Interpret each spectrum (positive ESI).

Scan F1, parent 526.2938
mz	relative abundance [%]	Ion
79.062	81
81.078	59
86.104	35
87.107	10
91.061	56
92.064	14
93.076	56
95.055	10
95.093	15
98.991	22
104.112	27
105.053	20
105.076	43
106.084	9
107.092	10
117.074	18
119.093	23
120.971	10
121.109	21
125.005	53
131.090	28
133.108	12
154.948	10
159.122	12
184.078	52	C12H10NO+
190.967	10
341.310	11
343.200	12
361.278	17
385.274	100
386.279	19
387.282	16
481.232	38
497.199	17
524.271	16
526.293	22	precursor
Interpretation: The ion is best explained as C27H45NO7P+. Eluted at 2.9 min.

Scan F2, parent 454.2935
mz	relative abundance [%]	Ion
81.078	6
85.036	2
85.073	4
85.110	4
93.075	4
95.092	12
98.991	20
109.106	4
118.930	4
119.094	2
128.067	3
133.072	2
136.937	6
143.082	3
170.021	3
172.948	3
184.075	10
190.967	6
216.001	3
216.069	6
216.982	3
218.019	3
225.058	2
266.911	3
280.266	3
282.283	14	C18H36NO+
283.285	8
311.261	3
312.269	3
313.158	4
313.278	100	C19H37O3+
314.279	10
361.200	2
393.243	5	C19H38O6P+
436.284	8	C21H43NO6P+
454.298	17	precursor
Interpretation: Ion formula C21H45NO7P+; adduct and structure open. (p = 0.99). Eluted at 3.0 min.

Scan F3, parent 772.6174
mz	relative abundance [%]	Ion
81.077	2
86.104	21
104.114	3
125.006	16
184.078	100	C12H10NO+
185.082	6
Interpretation: C44H87NO7P+; most likely C44H86NO7P as [M+H]+. No structure assigned. (p = 0.93). Eluted at 3.5 min.

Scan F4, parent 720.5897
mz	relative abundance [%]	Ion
86.104	21
125.006	17
184.078	100	C12H10NO+
185.081	6
Interpretation: Lipid PC O-32:0 (C40H82NO7P, [M+H]+); chains and positions are not fixed. (p = 0.90). Eluted at 4.1 min.

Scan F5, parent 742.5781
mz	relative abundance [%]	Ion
86.104	26
87.107	2
104.114	2
125.006	19
184.078	100	C12H10NO+
185.080	5
Interpretation: Ion formula C40H82NNaO7P+; adduct and structure open. Likely class: Glycerophospholipids. This ion alone may not settle the call. (p = 0.94). Eluted at 4.5 min.

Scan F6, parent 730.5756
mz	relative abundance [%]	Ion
81.079	5
86.104	25
95.092	4
125.006	20
184.078	100	C12H10NO+
337.275	2
339.288	4
544.469	3
Interpretation: Tentative composition C41H81NO7P+. Eluted at 4.5 min.

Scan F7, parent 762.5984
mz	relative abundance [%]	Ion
86.104	19
125.006	18
184.078	100	C12H10NO+
185.081	6
Interpretation: C42H85NO8P+; most likely C42H84NO8P as [M+H]+. No structure assigned. (p = 0.96). Eluted at 4.5 min.

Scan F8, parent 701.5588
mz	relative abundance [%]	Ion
86.104	26
104.114	3
125.006	22
184.078	100	C12H10NO+
185.082	4
Interpretation: C39H78N2O6P+; most likely C39H77N2O6P as [M+H]+. No structure assigned. (p = 0.96). Eluted at 4.6 min.

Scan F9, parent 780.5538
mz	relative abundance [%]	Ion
86.104	28
125.005	17
146.987	4
184.077	100	C12H10NO+
185.081	4
Interpretation: Ion formula C42H80NNaO8P+; adduct and structure open. This ion alone may not settle the call. (p = 0.95). Eluted at 5.1 min.

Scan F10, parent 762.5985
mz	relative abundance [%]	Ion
86.104	25
104.113	2
125.006	19
184.078	100	C12H10NO+
185.082	8
186.082	3
Interpretation: C42H85NO8P+; most likely C42H84NO8P as [M+H]+. No structure assigned. (p = 0.95). Eluted at 5.2 min.

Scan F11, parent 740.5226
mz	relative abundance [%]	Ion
79.062	2
81.077	7
83.091	3
86.104	29
91.061	3
93.077	2
95.093	7
107.093	3
125.005	19
146.988	3
184.078	100	C12H10NO+
185.081	4
306.282	2
599.506	16	C39H67O4+
600.505	4	C38H66NO4+
740.521	2	precursor
Interpretation: Ion formula C41H75NO8P+; adduct and structure open. (p = 1.00). Eluted at 5.3 min.

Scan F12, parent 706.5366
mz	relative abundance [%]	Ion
86.104	21
104.114	4
125.006	23
184.078	100	C12H10NO+
185.081	4
706.542	2	precursor
Interpretation: C38H77NO8P+; most likely C38H76NO8P as [M+H]+. No structure assigned. (p = 0.95). Eluted at 5.5 min.

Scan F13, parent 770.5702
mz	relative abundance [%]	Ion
86.104	21
104.114	2
125.006	19
184.078	100	C12H10NO+
185.080	5
Interpretation: C43H81NO8P+; most likely C43H80NO8P as [M+H]+. No structure assigned. (p = 0.91). Eluted at 5.5 min.

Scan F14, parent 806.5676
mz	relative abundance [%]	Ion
81.077	3
86.104	34
87.107	2
95.092	3
125.006	21
146.987	8
184.078	100	C12H10NO+
185.081	5
623.503	3
747.492	2
806.567	3	precursor
Interpretation: C46H81NO8P+; most likely C46H80NO8P as [M+H]+. No structure assigned. (p = 1.00). Eluted at 5.8 min.

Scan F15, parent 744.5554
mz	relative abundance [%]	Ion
79.062	3
81.078	7
83.094	10
86.104	33
93.077	4
95.093	11
97.108	5
98.991	2
107.092	2
109.108	4
121.108	4
125.005	22
135.123	3
184.078	100	C12H10NO+
185.080	6
308.299	4	C20H38NO+
603.536	14	C39H71O4+
604.539	6
Interpretation: Ion formula C41H79NO8P+; adduct and structure open. (p = 0.99). Eluted at 6.5 min.

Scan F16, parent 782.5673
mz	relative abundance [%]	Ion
81.078	2
86.104	33
87.106	2
93.077	2
95.094	3
125.005	14
146.987	8
184.078	100	C12H10NO+
185.079	4
599.503	3
723.500	3
782.575	3	precursor
Interpretation: C44H81NO8P+; most likely C44H80NO8P as [M+H]+. No structure assigned. Likely class: Glycerophospholipids. (p = 1.00). Eluted at 8.6 min.

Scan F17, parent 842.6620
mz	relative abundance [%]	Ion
83.092	2
86.103	18
95.094	3
125.006	12
146.987	6
184.078	100	C12H10NO+
185.083	10
842.663	4	precursor
Interpretation: C48H93NO8P+; most likely C48H92NO8P as [M+H]+. No structure assigned. (p = 1.00). Eluted at 8.8 min.

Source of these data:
Organism: Mus musculus
MS platform: impact
Time: 8 weeks post-infection
Extract: organic (dichloromethane:methanol 3:1)
Material: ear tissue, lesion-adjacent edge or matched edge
Treatment: Leishmania major infection
Dataset: Leishmania major ear infection Apr 2017
